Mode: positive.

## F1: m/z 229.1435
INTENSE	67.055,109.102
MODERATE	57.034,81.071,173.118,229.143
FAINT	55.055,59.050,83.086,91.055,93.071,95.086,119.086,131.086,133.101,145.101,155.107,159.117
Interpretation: Ion C12H21O4+, likely [M+H]+ of C12H20O4; structure open. Confidence 0.94. Collision energy 27.5.
Assigned peaks: 55.055 C4H7+ | 57.034 C3H5O+ | 59.050 C3H7O+ | 67.055 C5H7+ | 81.071 C6H9+ | 83.086 C6H11+ | 91.055 C7H7+ | 93.071 C7H9+ | 95.086 C7H11+ | 109.102 C8H13+ | 119.086 C9H11+ | 131.086 C10H11+ loss of C2H10O4 | 133.101 C10H13+ loss of C2H8O4 | 155.107 C9H15O2+ loss of C3H6O2 | 173.118 C9H17O3+ loss of C3H4O | 229.143 C12H21O4+ precursor

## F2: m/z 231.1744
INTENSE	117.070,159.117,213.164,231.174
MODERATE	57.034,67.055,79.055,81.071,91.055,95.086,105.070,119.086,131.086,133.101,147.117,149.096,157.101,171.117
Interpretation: Composition C16H23O+; not identified further. Confidence 1.00. Collision energy 27.5.
Assigned peaks: 57.034 C3H5O+ | 67.055 C5H7+ | 79.055 C6H7+ | 81.071 C6H9+ | 91.055 C7H7+ | 95.086 C7H11+ | 105.070 C8H9+ | 117.070 C9H9+ | 119.086 C9H11+ | 131.086 C10H11+ | 133.101 C10H13+ loss of C6H10O | 147.117 C11H15+ loss of C5H8O | 149.096 C10H13O+ loss of C6H10 | 157.101 C12H13+ loss of C4H10O | 159.117 C12H15+ loss of C4H8O | 171.117 C13H15+ loss of C3H8O | 213.164 C16H21+ loss of H2O | 231.174 C16H23O+ precursor

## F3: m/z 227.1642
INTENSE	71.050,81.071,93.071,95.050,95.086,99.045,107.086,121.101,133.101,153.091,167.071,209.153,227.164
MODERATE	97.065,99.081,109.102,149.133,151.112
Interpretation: Ion C13H23O3+, likely [M+H]+ of C13H22O3; structure open. Confidence 0.93. Collision energy 27.5.
Assigned peaks: 71.050 C4H7O+ | 81.071 C6H9+ | 93.071 C7H9+ | 95.050 C6H7O+ | 95.086 C7H11+ | 97.065 C6H9O+ | 99.045 C5H7O2+ | 99.081 C6H11O+ | 107.086 C8H11+ | 109.102 C8H13+ | 121.101 C9H13+ | 133.101 C10H13+ loss of C3H10O3 | 149.133 C11H17+ loss of C2H6O3 | 151.112 C10H15O+ loss of C3H8O2 | 153.091 C9H13O2+ loss of C4H10O | 209.153 C13H21O2+ loss of H2O | 227.164 C13H23O3+ precursor

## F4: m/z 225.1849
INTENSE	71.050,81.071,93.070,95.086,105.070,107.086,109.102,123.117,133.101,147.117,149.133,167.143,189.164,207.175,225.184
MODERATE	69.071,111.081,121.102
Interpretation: Composition C14H25O2+; not identified further. Confidence 1.00. Collision energy 27.5.
Assigned peaks: 69.071 C5H9+ | 71.050 C4H7O+ | 81.071 C6H9+ | 93.070 C7H9+ | 95.086 C7H11+ | 105.070 C8H9+ | 107.086 C8H11+ | 109.102 C8H13+ | 111.081 C7H11O+ | 121.102 C9H13+ | 123.117 C9H15+ | 147.117 C11H15+ loss of C3H10O2 | 149.133 C11H17+ loss of C3H8O2 | 167.143 C11H19O+ loss of C3H6O | 189.164 C14H21+ loss of 2 H2O | 207.175 C14H23O+ loss of H2O | 225.184 C14H25O2+ precursor

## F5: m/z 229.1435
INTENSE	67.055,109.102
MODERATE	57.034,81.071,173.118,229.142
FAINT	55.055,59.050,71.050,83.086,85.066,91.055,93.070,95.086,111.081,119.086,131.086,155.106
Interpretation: Ion C12H21O4+, likely [M+H]+ of C12H20O4; structure open. Confidence 0.95. Collision energy 27.5.
Assigned peaks: 55.055 C4H7+ | 57.034 C3H5O+ | 59.050 C3H7O+ | 67.055 C5H7+ | 81.071 C6H9+ | 83.086 C6H11+ | 91.055 C7H7+ | 93.070 C7H9+ | 95.086 C7H11+ | 109.102 C8H13+ | 119.086 C9H11+ | 131.086 C10H11+ loss of C2H10O4 | 155.106 C9H15O2+ loss of C3H6O2 | 173.118 C9H17O3+ loss of C3H4O | 229.142 C12H21O4+ precursor

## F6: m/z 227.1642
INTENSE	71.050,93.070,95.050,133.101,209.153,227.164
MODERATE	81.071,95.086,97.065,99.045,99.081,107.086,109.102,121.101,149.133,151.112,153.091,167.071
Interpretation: Ion C13H23O3+, likely [M+H]+ of C13H22O3; structure open. Confidence 0.93. Collision energy 27.5.
Assigned peaks: 71.050 C4H7O+ | 81.071 C6H9+ | 93.070 C7H9+ | 95.050 C6H7O+ | 95.086 C7H11+ | 97.065 C6H9O+ | 99.045 C5H7O2+ | 99.081 C6H11O+ | 107.086 C8H11+ | 109.102 C8H13+ | 121.101 C9H13+ | 133.101 C10H13+ loss of C3H10O3 | 149.133 C11H17+ loss of C2H6O3 | 151.112 C10H15O+ loss of C3H8O2 | 153.091 C9H13O2+ loss of C4H10O | 209.153 C13H21O2+ loss of H2O | 227.164 C13H23O3+ precursor

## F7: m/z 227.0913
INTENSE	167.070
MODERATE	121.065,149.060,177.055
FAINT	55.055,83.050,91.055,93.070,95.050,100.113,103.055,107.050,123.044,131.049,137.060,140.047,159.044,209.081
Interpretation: Ion C11H15O5+, likely [M+H]+ of C11H14O5; structure open. Confidence 0.95. Collision energy 27.5.
Assigned peaks: 91.055 C7H7+ | 93.070 C7H9+ | 95.050 C6H7O+ | 103.055 C8H7+ | 121.065 C8H9O+ | 123.044 C7H7O2+ | 131.049 C9H7O+ loss of C2H8O4 | 137.060 C8H9O2+ loss of C3H6O3 | 149.060 C9H9O2+ loss of C2H6O3 | 167.070 C9H11O3+ loss of C2H4O2 | 177.055 C10H9O3+ loss of CH6O2 | 209.081 C11H13O4+ loss of H2O

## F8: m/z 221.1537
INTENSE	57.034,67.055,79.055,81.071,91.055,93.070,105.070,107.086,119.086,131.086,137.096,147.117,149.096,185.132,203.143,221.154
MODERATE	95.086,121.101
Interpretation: Composition C14H21O2+; not identified further. Confidence 1.00. Collision energy 27.5.
Assigned peaks: 57.034 C3H5O+ | 67.055 C5H7+ | 79.055 C6H7+ | 81.071 C6H9+ | 91.055 C7H7+ | 93.070 C7H9+ | 95.086 C7H11+ | 105.070 C8H9+ | 107.086 C8H11+ | 119.086 C9H11+ | 121.101 C9H13+ | 131.086 C10H11+ loss of C4H10O2 | 137.096 C9H13O+ loss of C5H8O | 147.117 C11H15+ loss of C3H6O2 | 149.096 C10H13O+ loss of C4H8O | 185.132 C14H17+ loss of 2 H2O | 203.143 C14H19O+ loss of H2O | 221.154 C14H21O2+ precursor

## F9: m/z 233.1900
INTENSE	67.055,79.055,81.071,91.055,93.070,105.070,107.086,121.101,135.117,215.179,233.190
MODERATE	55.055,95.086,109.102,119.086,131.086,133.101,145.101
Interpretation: Composition C16H25O+; not identified further. Confidence 1.00. Collision energy 27.5.
Assigned peaks: 55.055 C4H7+ | 67.055 C5H7+ | 79.055 C6H7+ | 81.071 C6H9+ | 91.055 C7H7+ | 93.070 C7H9+ | 95.086 C7H11+ | 105.070 C8H9+ | 107.086 C8H11+ | 109.102 C8H13+ | 119.086 C9H11+ | 121.101 C9H13+ | 131.086 C10H11+ | 133.101 C10H13+ | 135.117 C10H15+ loss of C6H10O | 145.101 C11H13+ loss of C5H12O | 215.179 C16H23+ loss of H2O | 233.190 C16H25O+ precursor

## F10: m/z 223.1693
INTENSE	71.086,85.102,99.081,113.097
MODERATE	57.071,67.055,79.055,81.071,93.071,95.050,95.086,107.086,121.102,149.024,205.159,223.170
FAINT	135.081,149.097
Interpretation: Composition C14H23O2+; not identified further. Confidence 0.99. Collision energy 27.5.
Assigned peaks: 57.071 C4H9+ | 67.055 C5H7+ | 71.086 C5H11+ | 79.055 C6H7+ | 81.071 C6H9+ | 85.102 C6H13+ | 93.071 C7H9+ | 95.050 C6H7O+ | 95.086 C7H11+ | 99.081 C6H11O+ | 107.086 C8H11+ | 113.097 C7H13O+ | 121.102 C9H13+ | 135.081 C9H11O+ loss of C5H12O | 149.097 C10H13O+ loss of C4H10O | 205.159 C14H21O+ loss of H2O | 223.170 C14H23O2+ precursor

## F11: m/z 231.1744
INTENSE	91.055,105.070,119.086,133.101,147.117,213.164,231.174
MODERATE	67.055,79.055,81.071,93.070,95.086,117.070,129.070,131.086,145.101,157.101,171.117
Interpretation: Composition C16H23O+; not identified further. Confidence 1.00. Collision energy 27.5.
Assigned peaks: 67.055 C5H7+ | 79.055 C6H7+ | 81.071 C6H9+ | 91.055 C7H7+ | 93.070 C7H9+ | 95.086 C7H11+ | 105.070 C8H9+ | 117.070 C9H9+ | 119.086 C9H11+ | 129.070 C10H9+ | 131.086 C10H11+ | 133.101 C10H13+ loss of C6H10O | 145.101 C11H13+ loss of C5H10O | 147.117 C11H15+ loss of C5H8O | 157.101 C12H13+ loss of C4H10O | 171.117 C13H15+ loss of C3H8O | 213.164 C16H21+ loss of H2O | 231.174 C16H23O+ precursor

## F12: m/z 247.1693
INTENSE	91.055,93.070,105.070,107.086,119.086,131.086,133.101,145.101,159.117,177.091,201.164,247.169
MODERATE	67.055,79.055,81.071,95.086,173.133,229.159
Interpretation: Ion C16H23O2+, likely [M+H]+ of C16H22O2; structure open. Confidence 0.78. Collision energy 27.5.
Assigned peaks: 67.055 C5H7+ | 79.055 C6H7+ | 81.071 C6H9+ | 91.055 C7H7+ | 93.070 C7H9+ | 95.086 C7H11+ | 105.070 C8H9+ | 107.086 C8H11+ | 119.086 C9H11+ | 131.086 C10H11+ | 133.101 C10H13+ | 145.101 C11H13+ | 159.117 C12H15+ loss of C4H8O2 | 173.133 C13H17+ loss of C3H6O2 | 177.091 C11H13O2+ loss of C5H10 | 201.164 C15H21+ loss of CH2O2 | 229.159 C16H21O+ loss of H2O | 247.169 C16H23O2+ precursor

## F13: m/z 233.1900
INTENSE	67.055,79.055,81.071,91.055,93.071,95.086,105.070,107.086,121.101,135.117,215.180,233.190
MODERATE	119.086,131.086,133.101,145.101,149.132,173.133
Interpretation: Composition C16H25O+; not identified further. Confidence 1.00. Collision energy 27.5.
Assigned peaks: 67.055 C5H7+ | 79.055 C6H7+ | 81.071 C6H9+ | 91.055 C7H7+ | 93.071 C7H9+ | 95.086 C7H11+ | 105.070 C8H9+ | 107.086 C8H11+ | 119.086 C9H11+ | 121.101 C9H13+ | 131.086 C10H11+ | 133.101 C10H13+ | 135.117 C10H15+ loss of C6H10O | 145.101 C11H13+ loss of C5H12O | 149.132 C11H17+ loss of C5H8O | 173.133 C13H17+ loss of C3H8O | 215.180 C16H23+ loss of H2O | 233.190 C16H25O+ precursor

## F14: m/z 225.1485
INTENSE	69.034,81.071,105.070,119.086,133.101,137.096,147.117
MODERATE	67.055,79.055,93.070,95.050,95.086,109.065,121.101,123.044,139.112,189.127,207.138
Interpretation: Ion C13H21O3+, likely [M+H]+ of C13H20O3; structure open. Confidence 0.99. Collision energy 27.5.
Assigned peaks: 67.055 C5H7+ | 69.034 C4H5O+ | 79.055 C6H7+ | 81.071 C6H9+ | 93.070 C7H9+ | 95.050 C6H7O+ | 95.086 C7H11+ | 105.070 C8H9+ | 109.065 C7H9O+ | 119.086 C9H11+ | 121.101 C9H13+ | 123.044 C7H7O2+ | 133.101 C10H13+ loss of C3H8O3 | 137.096 C9H13O+ loss of C4H8O2 | 139.112 C9H15O+ loss of C4H6O2 | 147.117 C11H15+ loss of C2H6O3 | 189.127 C13H17O+ loss of 2 H2O | 207.138 C13H19O2+ loss of H2O

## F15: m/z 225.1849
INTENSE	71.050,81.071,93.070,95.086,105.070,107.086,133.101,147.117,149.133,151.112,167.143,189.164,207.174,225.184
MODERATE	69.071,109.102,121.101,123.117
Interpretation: Composition C14H25O2+; not identified further. Confidence 1.00. Collision energy 27.5.
Assigned peaks: 69.071 C5H9+ | 71.050 C4H7O+ | 81.071 C6H9+ | 93.070 C7H9+ | 95.086 C7H11+ | 105.070 C8H9+ | 107.086 C8H11+ | 109.102 C8H13+ | 121.101 C9H13+ | 123.117 C9H15+ | 147.117 C11H15+ loss of C3H10O2 | 149.133 C11H17+ loss of C3H8O2 | 151.112 C10H15O+ loss of C4H10O | 167.143 C11H19O+ loss of C3H6O | 189.164 C14H21+ loss of 2 H2O | 207.174 C14H23O+ loss of H2O | 225.184 C14H25O2+ precursor

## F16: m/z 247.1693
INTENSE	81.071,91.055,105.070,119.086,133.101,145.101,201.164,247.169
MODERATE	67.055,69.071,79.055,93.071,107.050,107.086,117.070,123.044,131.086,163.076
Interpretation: Composition C16H23O2+; not identified further. Confidence 1.00. Collision energy 27.5.
Assigned peaks: 67.055 C5H7+ | 69.071 C5H9+ | 79.055 C6H7+ | 81.071 C6H9+ | 91.055 C7H7+ | 93.071 C7H9+ | 105.070 C8H9+ | 107.050 C7H7O+ | 107.086 C8H11+ | 117.070 C9H9+ | 119.086 C9H11+ | 123.044 C7H7O2+ | 131.086 C10H11+ | 133.101 C10H13+ | 145.101 C11H13+ | 163.076 C10H11O2+ loss of C6H12 | 201.164 C15H21+ loss of CH2O2 | 247.169 C16H23O2+ precursor

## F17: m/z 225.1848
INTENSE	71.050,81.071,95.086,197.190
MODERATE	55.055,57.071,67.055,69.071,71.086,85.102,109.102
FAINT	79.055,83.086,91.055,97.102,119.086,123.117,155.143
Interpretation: Composition C14H25O2+; not identified further. Class: Fatty Acyls. Confidence 1.00. Collision energy 27.5.
Assigned peaks: 55.055 C4H7+ | 57.071 C4H9+ | 67.055 C5H7+ | 69.071 C5H9+ | 71.050 C4H7O+ | 71.086 C5H11+ | 81.071 C6H9+ | 83.086 C6H11+ | 85.102 C6H13+ | 95.086 C7H11+ | 97.102 C7H13+ | 109.102 C8H13+ | 123.117 C9H15+ | 197.190 C13H25O+ loss of CO

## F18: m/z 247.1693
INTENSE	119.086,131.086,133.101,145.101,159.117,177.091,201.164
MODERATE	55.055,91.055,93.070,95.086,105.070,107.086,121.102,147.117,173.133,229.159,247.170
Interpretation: Ion C16H23O2+, likely [M+H]+ of C16H22O2; structure open. Confidence 0.79. Collision energy 27.5.
Assigned peaks: 55.055 C4H7+ | 91.055 C7H7+ | 93.070 C7H9+ | 95.086 C7H11+ | 105.070 C8H9+ | 107.086 C8H11+ | 119.086 C9H11+ | 121.102 C9H13+ | 131.086 C10H11+ | 133.101 C10H13+ | 145.101 C11H13+ | 147.117 C11H15+ | 159.117 C12H15+ loss of C4H8O2 | 173.133 C13H17+ loss of C3H6O2 | 177.091 C11H13O2+ loss of C5H10 | 201.164 C15H21+ loss of CH2O2 | 229.159 C16H21O+ loss of H2O | 247.170 C16H23O2+ precursor

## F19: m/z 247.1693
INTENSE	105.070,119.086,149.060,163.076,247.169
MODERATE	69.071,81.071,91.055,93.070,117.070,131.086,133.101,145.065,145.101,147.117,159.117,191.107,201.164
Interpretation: Composition C16H23O2+; not identified further. Confidence 1.00. Collision energy 27.5.
Assigned peaks: 69.071 C5H9+ | 81.071 C6H9+ | 91.055 C7H7+ | 93.070 C7H9+ | 105.070 C8H9+ | 117.070 C9H9+ | 119.086 C9H11+ | 131.086 C10H11+ | 133.101 C10H13+ | 145.065 C10H9O+ | 145.101 C11H13+ | 147.117 C11H15+ | 149.060 C9H9O2+ loss of C7H14 | 159.117 C12H15+ loss of C4H8O2 | 163.076 C10H11O2+ loss of C6H12 | 191.107 C12H15O2+ loss of C4H8 | 201.164 C15H21+ loss of CH2O2 | 247.169 C16H23O2+ precursor

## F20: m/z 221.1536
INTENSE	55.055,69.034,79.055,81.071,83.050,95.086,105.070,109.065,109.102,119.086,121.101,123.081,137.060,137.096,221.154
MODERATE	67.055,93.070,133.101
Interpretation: Composition C14H21O2+; not identified further. Confidence 1.00. Collision energy 27.5.
Assigned peaks: 55.055 C4H7+ | 67.055 C5H7+ | 69.034 C4H5O+ | 79.055 C6H7+ | 81.071 C6H9+ | 83.050 C5H7O+ | 93.070 C7H9+ | 95.086 C7H11+ | 105.070 C8H9+ | 109.065 C7H9O+ | 109.102 C8H13+ | 119.086 C9H11+ | 121.101 C9H13+ | 123.081 C8H11O+ loss of C6H10O | 133.101 C10H13+ loss of C4H8O2 | 137.060 C8H9O2+ loss of C6H12 | 137.096 C9H13O+ loss of C5H8O | 221.154 C14H21O2+ precursor

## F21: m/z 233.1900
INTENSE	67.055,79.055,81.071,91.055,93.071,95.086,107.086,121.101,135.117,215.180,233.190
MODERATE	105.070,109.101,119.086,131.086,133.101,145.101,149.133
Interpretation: Composition C16H25O+; not identified further. Confidence 1.00. Collision energy 27.5.
Assigned peaks: 67.055 C5H7+ | 79.055 C6H7+ | 81.071 C6H9+ | 91.055 C7H7+ | 93.071 C7H9+ | 95.086 C7H11+ | 105.070 C8H9+ | 107.086 C8H11+ | 109.101 C8H13+ | 119.086 C9H11+ | 121.101 C9H13+ | 131.086 C10H11+ | 133.101 C10H13+ | 135.117 C10H15+ loss of C6H10O | 145.101 C11H13+ loss of C5H12O | 149.133 C11H17+ loss of C5H8O | 215.180 C16H23+ loss of H2O | 233.190 C16H25O+ precursor

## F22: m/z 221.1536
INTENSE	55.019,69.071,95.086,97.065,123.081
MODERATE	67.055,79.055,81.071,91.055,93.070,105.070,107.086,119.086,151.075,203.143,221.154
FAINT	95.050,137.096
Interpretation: Composition C14H21O2+; not identified further. Confidence 1.00. Collision energy 27.5.
Assigned peaks: 55.019 C3H3O+ | 67.055 C5H7+ | 69.071 C5H9+ | 79.055 C6H7+ | 81.071 C6H9+ | 91.055 C7H7+ | 93.070 C7H9+ | 95.050 C6H7O+ | 95.086 C7H11+ | 97.065 C6H9O+ | 105.070 C8H9+ | 107.086 C8H11+ | 119.086 C9H11+ | 123.081 C8H11O+ loss of C6H10O | 137.096 C9H13O+ loss of C5H8O | 151.075 C9H11O2+ loss of C5H10 | 203.143 C14H19O+ loss of H2O | 221.154 C14H21O2+ precursor

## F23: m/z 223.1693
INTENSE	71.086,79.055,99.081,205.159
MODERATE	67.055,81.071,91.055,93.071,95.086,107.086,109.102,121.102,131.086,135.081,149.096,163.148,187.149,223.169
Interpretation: Composition C14H23O2+; not identified further. Confidence 0.99. Collision energy 27.5.
Assigned peaks: 67.055 C5H7+ | 71.086 C5H11+ | 79.055 C6H7+ | 81.071 C6H9+ | 91.055 C7H7+ | 93.071 C7H9+ | 95.086 C7H11+ | 99.081 C6H11O+ | 107.086 C8H11+ | 109.102 C8H13+ | 121.102 C9H13+ | 135.081 C9H11O+ loss of C5H12O | 149.096 C10H13O+ loss of C4H10O | 163.148 C12H19+ loss of C2H4O2 | 187.149 C14H19+ loss of 2 H2O | 205.159 C14H21O+ loss of H2O | 223.169 C14H23O2+ precursor

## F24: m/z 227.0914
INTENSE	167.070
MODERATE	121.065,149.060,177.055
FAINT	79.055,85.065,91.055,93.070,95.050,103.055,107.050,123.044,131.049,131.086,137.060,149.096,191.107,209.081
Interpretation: Ion C11H15O5+, likely [M+H]+ of C11H14O5; structure open. Confidence 0.93. Collision energy 27.5.
Assigned peaks: 79.055 C6H7+ | 85.065 C5H9O+ | 91.055 C7H7+ | 93.070 C7H9+ | 95.050 C6H7O+ | 103.055 C8H7+ | 107.050 C7H7O+ | 121.065 C8H9O+ | 123.044 C7H7O2+ | 131.049 C9H7O+ loss of C2H8O4 | 131.086 C10H11+ loss of CH4O5 | 137.060 C8H9O2+ loss of C3H6O3 | 149.060 C9H9O2+ loss of C2H6O3 | 149.096 C10H13O+ loss of CH2O4 | 167.070 C9H11O3+ loss of C2H4O2 | 177.055 C10H9O3+ loss of CH6O2 | 209.081 C11H13O4+ loss of H2O

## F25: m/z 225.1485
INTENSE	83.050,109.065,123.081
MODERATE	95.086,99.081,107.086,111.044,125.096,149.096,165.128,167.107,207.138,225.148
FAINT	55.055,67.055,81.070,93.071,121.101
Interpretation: Composition C13H21O3+; not identified further. Confidence 1.00. Collision energy 27.5.
Assigned peaks: 55.055 C4H7+ | 67.055 C5H7+ | 81.070 C6H9+ | 83.050 C5H7O+ | 93.071 C7H9+ | 95.086 C7H11+ | 99.081 C6H11O+ | 107.086 C8H11+ | 109.065 C7H9O+ | 111.044 C6H7O2+ | 121.101 C9H13+ | 123.081 C8H11O+ | 125.096 C8H13O+ | 149.096 C10H13O+ loss of C3H8O2 | 165.128 C11H17O+ loss of C2H4O2 | 167.107 C10H15O2+ loss of C3H6O | 207.138 C13H19O2+ loss of H2O | 225.148 C13H21O3+ precursor

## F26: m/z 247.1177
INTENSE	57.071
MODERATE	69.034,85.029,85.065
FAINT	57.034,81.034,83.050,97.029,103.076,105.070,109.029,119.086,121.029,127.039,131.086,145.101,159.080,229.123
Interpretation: Composition C11H19O6+; not identified further. Confidence 1.00. Collision energy 27.5.
Assigned peaks: 57.071 C4H9+ | 69.034 C4H5O+ | 81.034 C5H5O+ | 83.050 C5H7O+ | 85.029 C4H5O2+ | 85.065 C5H9O+ | 97.029 C5H5O2+ | 103.076 C5H11O2+ | 109.029 C6H5O2+ | 127.039 C6H7O3+

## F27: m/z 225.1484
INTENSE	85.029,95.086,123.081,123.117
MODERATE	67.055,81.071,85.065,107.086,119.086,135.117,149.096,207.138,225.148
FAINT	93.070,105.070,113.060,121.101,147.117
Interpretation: Ion C13H21O3+, likely [M+H]+ of C13H20O3; structure open. Confidence 0.91. Collision energy 27.5.
Assigned peaks: 67.055 C5H7+ | 81.071 C6H9+ | 85.029 C4H5O2+ | 85.065 C5H9O+ | 93.070 C7H9+ | 95.086 C7H11+ | 105.070 C8H9+ | 107.086 C8H11+ | 113.060 C6H9O2+ | 119.086 C9H11+ | 121.101 C9H13+ | 123.081 C8H11O+ | 123.117 C9H15+ | 135.117 C10H15+ loss of C3H6O3 | 147.117 C11H15+ loss of C2H6O3 | 149.096 C10H13O+ loss of C3H8O2 | 207.138 C13H19O2+ loss of H2O | 225.148 C13H21O3+ precursor

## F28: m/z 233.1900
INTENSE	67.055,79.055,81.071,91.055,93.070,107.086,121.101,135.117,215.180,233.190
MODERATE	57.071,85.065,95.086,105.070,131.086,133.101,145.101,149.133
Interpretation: Composition C16H25O+; not identified further. Confidence 1.00. Collision energy 27.5.
Assigned peaks: 57.071 C4H9+ | 67.055 C5H7+ | 79.055 C6H7+ | 81.071 C6H9+ | 85.065 C5H9O+ | 91.055 C7H7+ | 93.070 C7H9+ | 95.086 C7H11+ | 105.070 C8H9+ | 107.086 C8H11+ | 121.101 C9H13+ | 131.086 C10H11+ | 133.101 C10H13+ | 135.117 C10H15+ loss of C6H10O | 145.101 C11H13+ loss of C5H12O | 149.133 C11H17+ loss of C5H8O | 215.180 C16H23+ loss of H2O | 233.190 C16H25O+ precursor

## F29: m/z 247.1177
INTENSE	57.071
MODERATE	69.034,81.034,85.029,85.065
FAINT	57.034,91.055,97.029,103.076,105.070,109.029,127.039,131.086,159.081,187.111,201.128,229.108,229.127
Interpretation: Composition C11H19O6+; not identified further. Confidence 1.00. Collision energy 27.5.
Assigned peaks: 57.071 C4H9+ | 69.034 C4H5O+ | 81.034 C5H5O+ | 85.029 C4H5O2+ | 85.065 C5H9O+ | 97.029 C5H5O2+ | 103.076 C5H11O2+ | 109.029 C6H5O2+ | 127.039 C6H7O3+

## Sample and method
Organism listed for the study: Syzygium hancei
Instrument: Q Exactive
Dataset: Reference metabolome of Syzygium hancei, several tissues, redundant spectra removed
